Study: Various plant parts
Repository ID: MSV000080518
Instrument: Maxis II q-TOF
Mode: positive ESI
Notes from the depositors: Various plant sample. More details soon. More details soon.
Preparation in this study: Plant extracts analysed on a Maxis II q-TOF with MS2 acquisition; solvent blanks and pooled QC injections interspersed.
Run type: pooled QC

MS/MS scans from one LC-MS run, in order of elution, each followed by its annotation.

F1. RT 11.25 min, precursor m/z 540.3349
> 107.0501: 1400 <C7H7O+>
> 149.0967: 825 <C10H13O+>
> 195.1205: 413 <C8H19O5+>
> 197.0989: 827
> 237.1285: 1271 <C17H17O+>
> 237.1592: 409
> 251.1806: 892 <C19H23+>
> 269.1896: 1575 <C19H25O+>
> 279.1762: 9999 <C20H23O+>
> 280.1773: 1675
> 295.1703: 424 <C20H23O2+>
> 297.1863: 2206 <C20H25O2+>
> 298.1887: 673
> 523.3099: 560 <C32H43O6+ loss of NH3>
-> Likely formula C32H42O6 ([M+NH4]+, ion C32H46NO6+). Likely class: Prenol lipids. (p = 0.97)

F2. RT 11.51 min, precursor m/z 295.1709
> 88.9765: 400
> 90.9761: 754
> 95.0472: 839 <C6H7O+>
> 105.0706: 538 <C8H9+>
> 130.0830: 439
> 135.0808: 649 <C9H11O+>
> 141.0968: 420
> 144.0920: 590
> 159.0750: 610
> 171.0810: 1456 <C12H11O+>
> 171.1141: 820
> 185.1055: 649
> 195.0081: 413
> 211.1117: 813 <C15H15O+ loss of C5H8O>
> 212.1182: 610
> 213.0913: 688 <C14H13O2+ loss of C6H10>
> 220.1222: 439
> 225.1283: 1062 <C16H17O+ loss of C4H6O>
> 239.1061: 603 <C16H15O2+ loss of C4H8>
> 239.1341: 577
> 249.1650: 505 <C19H21+ loss of CH2O2>
> 252.1494: 820
> 253.1165: 439
> 253.1581: 498 <C18H21O+ loss of C2H2O>
> 267.1742: 2597 <C19H23O+ loss of CO>
> 277.1601: 1456 <C20H21O+ loss of H2O>
> 280.0916: 439
> 295.1693: 9999 <precursor>
-> Ion formula probably C20H23O2+. (p = 0.80)

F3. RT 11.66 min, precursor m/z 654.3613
> 107.0495: 1992 <C7H7O+>
> 145.1012: 651 <C11H13+>
> 149.0975: 2759 <C10H13O+>
> 161.0984: 1686
> 173.0971: 525 <C12H13O+>
> 175.0767: 481 <C11H11O2+>
> 189.0940: 920
> 223.1157: 524 <C9H19O6+>
> 227.1095: 771 <C8H19O7+>
> 237.1667: 538 <C11H25O5+>
> 247.1498: 963 <C19H19+>
> 249.1170: 572
> 251.1478: 785 <C11H23O6+>
> 265.1592: 2654 <C19H21O+>
> 266.1631: 469
> 267.1748: 474 <C19H23O+>
> 275.1422: 1481 <C20H19O+>
> 283.1698: 1620 <C19H23O2+>
> 293.1555: 4658
> 294.1600: 960
> 295.1671: 569 <C20H23O2+>
> 311.1659: 9999
> 312.1698: 2186
> 353.1765: 478
> 459.2518: 575 <C30H35O4+>
> 477.2606: 455 <C30H37O5+>
> 577.3146: 1341 <C35H45O7+ loss of C2H7NO2>
> 578.3127: 597 <C34H44NO7+ loss of C3H8O2>
-> Composition C37H52NO9+; not identified further. Likely class: Prenol lipids. (p = 1.00)

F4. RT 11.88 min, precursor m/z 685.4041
> 80.9464: 2181
> 83.0515: 1186
> 91.0512: 1239 <C2H7N2O2+>
> 95.0505: 1902 <C6H7O+>
> 107.0482: 1274 <C7H7O+>
> 126.9459: 1047
> 135.0789: 1972 <C9H11O+>
> 148.0906: 1030
> 159.0840: 1308
> 177.1187: 1483
> 177.1296: 2251
> 179.1676: 1030
> 183.1174: 1710 <C14H15+>
> 218.0947: 1135 <C16H12N+>
> 223.1077: 2688 <C11H15N2O3+>
> 241.1588: 1117 <C17H21O+>
> 248.1672: 1117
> 265.1562: 2478
> 266.1532: 1763 <C18H20NO+>
> 293.1544: 4538 <C20H21O2+>
> 294.1533: 1571 <C12H24NO7+>
> 308.9125: 1064
> 311.1662: 3525
> 313.1791: 1064 <C20H25O3+>
> 353.2739: 1204
> 355.1888: 1518
> 394.1752: 1553
> 685.4010: 9999 <precursor>
-> Composition C38H57N2O9+; not identified further. Another ion of the same compound would help confirm this. (p = 0.93)

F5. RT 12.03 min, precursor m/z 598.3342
> 107.0492: 1379 <C7H7O+>
> 149.0983: 2313
> 171.1196: 541
> 175.0782: 448
> 199.1098: 477 <C14H15O+>
> 207.1171: 505 <C16H15+>
> 211.0758: 417 <C14H11O2+>
> 211.1137: 619 <C15H15O+>
> 225.1312: 556 <C9H21O6+>
> 227.1057: 533 <C15H15O2+>
> 237.1295: 680 <C17H17O+>
> 239.1086: 460 <C16H15O2+>
> 239.1809: 521 <C18H23+>
> 249.1649: 1612 <C19H21+>
> 253.1230: 1108 <C17H17O2+>
> 267.1752: 4067 <C19H23O+>
> 268.1780: 895
> 277.1608: 3142
> 278.1625: 421
> 295.1703: 9999 <C20H23O2+>
> 296.1743: 1761
> 313.1790: 2269 <C20H25O3+>
> 314.1837: 508
> 327.1996: 606 <C14H31O8+>
> 337.1801: 1543 <C22H25O3+>
> 355.1898: 1321 <C22H27O4+>
> 356.1980: 402
-> Likely formula C34H44O8 ([M+NH4]+, ion C34H48NO8+). Likely class: Prenol lipids. (p = 0.99)

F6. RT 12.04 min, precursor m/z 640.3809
> 107.0492: 2169 <C7H7O+>
> 133.1027: 536 <C10H13+>
> 161.0975: 2030 <C11H13O+>
> 175.0760: 522 <C11H11O2+>
> 177.1291: 4968 <C12H17O+>
> 189.0923: 1090 <C12H13O2+>
> 195.1175: 627 <C15H15+>
> 201.0917: 595 <C13H13O2+>
> 207.1048: 1600
> 223.1140: 673 <C16H15O+>
> 227.1082: 1330 <C15H15O2+>
> 237.1648: 952 <C18H21+>
> 247.1494: 917 <C19H19+>
> 251.1076: 530 <C17H15O2+>
> 251.1440: 611 <C18H19O+>
> 265.1599: 3225 <C19H21O+>
> 266.1652: 626
> 275.1411: 1459 <C20H19O+>
> 283.1706: 2015 <C19H23O2+>
> 293.1544: 5654 <C20H21O2+>
> 294.1573: 984
> 311.1657: 9999
> 312.1680: 2619
> 313.1768: 546 <C20H25O3+>
> 329.1747: 2369 <C20H25O4+>
> 505.2935: 1237 <C32H41O5+>
> 605.3464: 2274 <C37H49O7+ loss of H2O + NH3>
> 606.3464: 665 <C36H48NO7+ loss of CH6O>
-> Likely formula C37H50O8 ([M+NH4]+, ion C37H54NO8+). Likely class: Prenol lipids. (p = 0.99)

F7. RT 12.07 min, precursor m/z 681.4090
> 88.0730: 850
> 102.0905: 1926 <C5H12NO+>
> 121.1039: 935
> 133.0701: 779
> 147.1149: 793 <C11H15+>
> 158.0702: 935
> 161.0957: 991 <C11H13O+>
> 163.1134: 1077
> 177.1287: 2734 <C12H17O+>
> 189.0907: 935 <C12H13O2+>
> 199.0803: 1204 <C6H15O7+>
> 241.0879: 991
> 265.1553: 1119
> 269.1482: 1402 <C13H21N2O4+>
> 279.1773: 878 <C13H27O6+>
> 288.8791: 1048
> 293.1588: 1898 <C13H25O7+>
> 293.1859: 1175
> 311.1634: 4489 <C20H23O3+>
> 313.1767: 1416
> 329.1738: 920
> 330.1880: 1006
> 335.1771: 949
> 337.1635: 935
> 355.1743: 2323 <C18H27O7+>
> 393.2074: 963 <C25H29O4+>
> 444.0869: 793
> 681.4069: 9999 <precursor>
-> Composition C39H57N2O8+; not identified further. Another ion of the same compound would help confirm this. (p = 0.91)

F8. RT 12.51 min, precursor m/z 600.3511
> 151.1137: 2329
> 159.0819: 659 <C11H11O+>
> 175.0770: 542 <C11H11O2+>
> 207.1170: 548 <C16H15+>
> 211.1151: 933 <C8H19O6+>
> 225.1293: 940 <C16H17O+>
> 227.1066: 457 <C15H15O2+>
> 235.1144: 547 <C10H19O6+>
> 237.1269: 799 <C17H17O+>
> 239.1084: 726 <C16H15O2+>
> 239.1803: 535 <C18H23+>
> 249.1646: 980 <C19H21+>
> 253.1236: 1102 <C17H17O2+>
> 267.1756: 3447 <C19H23O+>
> 268.1794: 803
> 277.1608: 3435
> 278.1652: 568
> 295.1706: 9999 <C20H23O2+>
> 296.1744: 1866
> 313.1814: 3623
> 314.1844: 882
> 327.1974: 477
> 337.1798: 1855 <C22H25O3+>
> 355.1916: 2247 <C22H27O4+>
> 356.1960: 435
-> Likely formula C34H46O8 ([M+NH4]+, ion C34H50NO8+). Likely class: Prenol lipids. (p = 0.99)

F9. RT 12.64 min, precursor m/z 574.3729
> 225.1287: 484 <C16H17O+>
> 267.1754: 1312 <C19H23O+>
> 277.1577: 578 <C20H21O+>
> 285.1891: 534
> 295.1703: 2505 <C20H23O2+>
> 296.1749: 476
> 313.1810: 9999 <C20H25O3+>
> 314.1833: 2140
-> Likely formula C33H48O7 ([M+NH4]+, ion C33H52NO7+). (p = 0.93)

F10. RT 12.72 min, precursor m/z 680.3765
> 83.0486: 456 <C5H7O+>
> 107.0499: 992 <C7H7O+>
> 133.0660: 4001 <C9H9O+>
> 134.0707: 488
> 145.1034: 802
> 161.0971: 1763 <C11H13O+>
> 175.1138: 5663
> 176.1173: 842
> 189.0928: 713 <C12H13O2+>
> 195.1191: 609
> 227.1106: 567 <C8H19O7+>
> 237.1674: 597 <C11H25O5+>
> 247.1507: 445 <C12H23O5+>
> 251.1441: 433 <C18H19O+>
> 265.1599: 2007 <C19H21O+>
> 275.1453: 655
> 283.1716: 1244
> 293.1566: 3996 <C13H25O7+>
> 294.1593: 648
> 311.1651: 9999 <C20H23O3+>
> 312.1688: 1438
> 371.1912: 525
> 411.2155: 523 <C25H31O5+>
> 485.2650: 482 <C32H37O4+>
> 503.2762: 464 <C32H39O5+>
> 603.3309: 1770 <C37H47O7+ loss of C2H7NO2>
> 604.3370: 616
-> Likely formula C39H50O9 ([M+NH4]+, ion C39H54NO9+). Likely class: Prenol lipids. (p = 0.96)

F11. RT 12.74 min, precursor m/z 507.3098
> 107.0479: 1155 <C7H7O+>
> 177.1298: 4209
> 178.1310: 681
> 199.1135: 423 <C14H15O+>
> 209.1305: 417 <C16H17+>
> 211.1108: 407 <C15H15O+>
> 225.1296: 830
> 237.1286: 657 <C17H17O+>
> 253.1218: 1046 <C17H17O2+>
> 253.1612: 417 <C18H21O+>
> 255.1392: 1566 <C17H19O2+>
> 267.1768: 1240 <C19H23O+>
> 268.1807: 452
> 277.1605: 1284 <C20H21O+>
> 283.1679: 915 <C19H23O2+>
> 285.1863: 1053 <C19H25O2+>
> 295.1688: 6630 <C20H23O2+>
> 296.1725: 771
> 313.1808: 9999 <C20H25O3+>
> 313.2458: 468
> 314.1844: 2145
> 464.3570: 435
> 489.2975: 726 <C32H41O4+ loss of H2O>
> 489.4150: 589
> 507.3076: 482 <precursor>
-> Composition C32H43O5+; not identified further. (p = 0.91)

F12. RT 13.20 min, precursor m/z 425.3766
> 109.1013: 1191 <C8H13+>
> 123.1179: 850 <C9H15+>
> 133.1021: 1006 <C10H13+>
> 135.1181: 1338 <C10H15+>
> 137.1327: 617 <C10H17+>
> 147.1185: 1085
> 149.1318: 1944 <C11H17+>
> 161.1326: 978 <C12H17+>
> 163.1499: 1131
> 175.1485: 1208 <C13H19+>
> 177.1648: 914 <C13H21+>
> 189.1652: 1477 <C14H21+>
> 191.1868: 608
> 193.1614: 714
> 201.1661: 729
> 203.1821: 1036
> 207.1769: 1373
> 215.1819: 731
> 217.1979: 1521
> 219.2108: 725 <C16H27+>
> 231.2135: 859
> 283.2413: 1422 <C21H31+>
> 287.2409: 615
> 341.2838: 824 <C24H37O+ loss of C6H12>
> 407.3697: 2070 <C30H47+ loss of H2O>
> 409.3454: 1649 <C29H45O+ loss of CH4>
> 423.3615: 606
> 425.3786: 9999 <precursor>
-> Composition C30H49O+; not identified further. (p = 0.99)

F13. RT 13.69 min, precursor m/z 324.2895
> 81.0715: 2539 <C6H9+>
> 95.0857: 8651 <C7H11+>
> 97.1013: 783 <C7H13+>
> 107.0867: 833 <C8H11+>
> 109.1011: 9999 <C8H13+>
> 121.1056: 1677
> 123.0805: 1716 <C8H11O+>
> 123.1168: 5229 <C9H15+>
> 135.1173: 1345 <C10H15+>
> 137.1379: 1546
> 143.1120: 1054
> 147.1185: 4087
> 149.1339: 1395 <C11H17+>
> 151.1513: 1837
> 159.1168: 1395 <C12H15+>
> 161.1306: 923 <C12H17+>
> 163.1128: 1385 <C11H15O+>
> 173.1310: 4126 <C13H17+>
> 177.1351: 783
> 177.1588: 1004
> 187.1498: 783
> 191.1426: 1074
> 193.1586: 2038 <C13H21O+>
> 243.2097: 1485 <C18H27+ loss of C2H11NO2>
> 261.2257: 6005
> 307.2086: 2871
> 307.2661: 6674 <C20H35O2+ loss of NH3>
> 308.2674: 1597
-> Likely formula C20H34O2 ([M+NH4]+, ion C20H38NO2+). (p = 0.93)

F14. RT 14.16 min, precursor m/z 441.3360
> 81.0703: 1758 <C6H9+>
> 95.0861: 1236 <C7H11+>
> 109.1018: 1874 <C8H13+>
> 121.1022: 1113 <C9H13+>
> 123.1178: 1758 <C9H15+>
> 135.1186: 1012
> 137.1342: 2712
> 149.0960: 616 <C10H13O+>
> 149.1345: 2719
> 163.1500: 860
> 165.0924: 9999 <C10H13O2+>
> 166.0960: 1330
> 189.1727: 558
> 191.1082: 555 <C12H15O2+>
> 191.1803: 1589 <C14H23+>
> 205.1241: 1692 <C13H17O2+>
> 205.1978: 2290
> 219.1406: 886
> 231.1400: 2182 <C15H19O2+>
> 245.1559: 572 <C16H21O2+>
> 245.2292: 590
> 273.1859: 1498 <C18H25O2+>
> 287.2023: 643 <C19H27O2+>
> 341.2480: 1562 <C23H33O2+>
> 423.3266: 6845 <C29H43O2+ loss of H2O>
> 424.3278: 2300
> 425.3401: 586
> 425.3776: 555
-> Likely formula C29H44O3 ([M+H]+, ion C29H45O3+). Likely class: Prenol lipids. (p = 0.77).
Chance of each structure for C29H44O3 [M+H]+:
- Vatiquinone, CC(C)=CCCC(C)=CCCC(C)=CCCC(C)(O)CCC1=C(C)C(=O)C(C)=C(C)C1=O: 0.18
- 13'-hydroxy-alpha-tocotrienol, CC(=CCCC(C)=CCCC(C)=CCCC1(C)CCc2c(C)c(O)c(C)c(C)c2O1)CO: 0.06
- not listed: 0.76

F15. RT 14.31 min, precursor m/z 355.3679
> 97.1016: 540 <C7H13+>
> 114.0927: 401 <C6H12NO+>
> 303.3051: 1018
> 321.3167: 2468
> 322.3203: 525
> 338.3431: 9999 <C22H44NO+ loss of NH3>
> 339.3465: 2666
-> Ion formula probably C22H47N2O+. (p = 0.81)

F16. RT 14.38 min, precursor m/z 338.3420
> 83.0831: 542
> 95.0841: 460 <C7H11+>
> 97.1006: 863 <C7H13+>
> 100.0758: 684 <C5H10NO+>
> 109.1003: 1000 <C8H13+>
> 111.0835: 376
> 111.1174: 875 <C8H15+>
> 114.0927: 506 <C6H12NO+>
> 121.1007: 460 <C9H13+>
> 128.1090: 1123
> 135.1187: 572
> 139.1139: 472
> 139.1491: 478 <C10H19+>
> 149.1342: 1213
> 156.1397: 611 <C9H18NO+>
> 163.1547: 392
> 170.1557: 384
> 177.1652: 440 <C13H21+>
> 198.1846: 355 <C12H24NO+>
> 205.1936: 474
> 212.2056: 453
> 223.2076: 328 <C15H27O+>
> 226.2193: 601
> 265.2577: 400
> 303.3048: 1583 <C22H39+ loss of H2O + NH3>
> 321.3161: 3217 <C22H41O+ loss of NH3>
> 322.3232: 868
> 338.3434: 9999 <precursor>
-> Lipid FA 22:1 amide (C22H43NO, [M+H]+); chains and positions are not fixed. (p = 0.94)

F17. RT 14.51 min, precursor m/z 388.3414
> 83.0849: 1916 <C6H11+>
> 85.0995: 677 <C6H13+>
> 97.1013: 4860 <C7H13+>
> 99.1144: 419
> 111.1169: 4670 <C8H15+>
> 112.1178: 488
> 125.1340: 2575 <C9H17+>
> 139.1496: 856 <C10H19+>
> 141.1661: 439
> 153.1673: 730
> 167.1798: 720 <C12H23+>
> 195.2111: 447 <C14H27+>
> 251.2760: 926
> 311.2997: 939
> 329.3096: 640
> 371.3159: 9999 <C22H43O4+ loss of NH3>
> 372.3185: 1839
-> Likely formula C22H42O4 ([M+NH4]+, ion C22H46NO4+). (p = 0.99)

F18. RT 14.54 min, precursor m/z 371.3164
> 71.0980: 568
> 83.0847: 4594 <C6H11+>
> 85.1015: 1566 <C6H13+>
> 97.1016: 9999 <C7H13+>
> 99.1214: 967
> 109.1046: 726
> 111.1167: 6889 <C8H15+>
> 112.1236: 810
> 113.1300: 610
> 123.0786: 726 <C8H11O+>
> 125.1338: 4604 <C9H17+>
> 139.1505: 768
> 149.1376: 631
> 163.1160: 778
> 198.1240: 684
> 199.0821: 652
> 210.9616: 620
> 213.1820: 599 <C13H25O2+>
> 233.1387: 694
> 294.1467: 631
> 311.2914: 957 <C20H39O2+ loss of C2H4O2>
> 311.9563: 788
> 329.2100: 631
> 329.3076: 1072 <C20H41O3+ loss of C2H2O>
> 331.3215: 1451
> 354.3317: 610
> 355.1104: 736
> 371.3145: 4333 <precursor>
-> Likely formula C22H42O4 ([M+H]+, ion C22H43O4+). (p = 0.94)

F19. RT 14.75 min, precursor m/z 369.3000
> 99.0440: 2392 <C5H7O2+>
> 127.0402: 9999 <C6H7O3+>
> 128.0430: 992
> 145.0511: 2457 <C6H9O4+>
> 257.1764: 417 <C14H25O4+>
-> Likely formula C22H40O4 ([M+H]+, ion C22H41O4+). Likely class: Fatty Acyls. (p = 0.97)

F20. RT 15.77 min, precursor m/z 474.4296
> 81.0716: 691 <C6H9+>
> 95.0865: 1078 <C7H11+>
> 107.0860: 600 <C8H11+>
> 109.1017: 1184 <C8H13+>
> 123.1169: 1555 <C9H15+>
> 135.1169: 593 <C10H15+>
> 137.1381: 691
> 147.1180: 1351 <C11H15+>
> 149.1343: 937
> 159.1173: 572 <C12H15+>
> 163.1492: 826 <C12H19+>
> 189.1647: 1225 <C14H21+>
> 191.1827: 1009
> 203.1801: 956 <C15H23+>
> 205.1955: 1216 <C15H25+>
> 217.1947: 939 <C16H25+>
> 219.1770: 817
> 219.2156: 1165
> 229.1930: 655 <C17H25+>
> 231.2143: 644
> 233.2277: 595 <C17H29+>
> 245.2289: 644
> 297.2560: 792
> 313.2917: 587 <C23H37+>
> 421.3845: 4753 <C31H49+ loss of 2 H2O + NH3>
> 422.3876: 1720
> 439.3934: 9999 <C31H51O+ loss of H2O + NH3>
> 440.3976: 4025
-> Likely formula C31H52O2 ([M+NH4]+, ion C31H56NO2+). (p = 0.98)
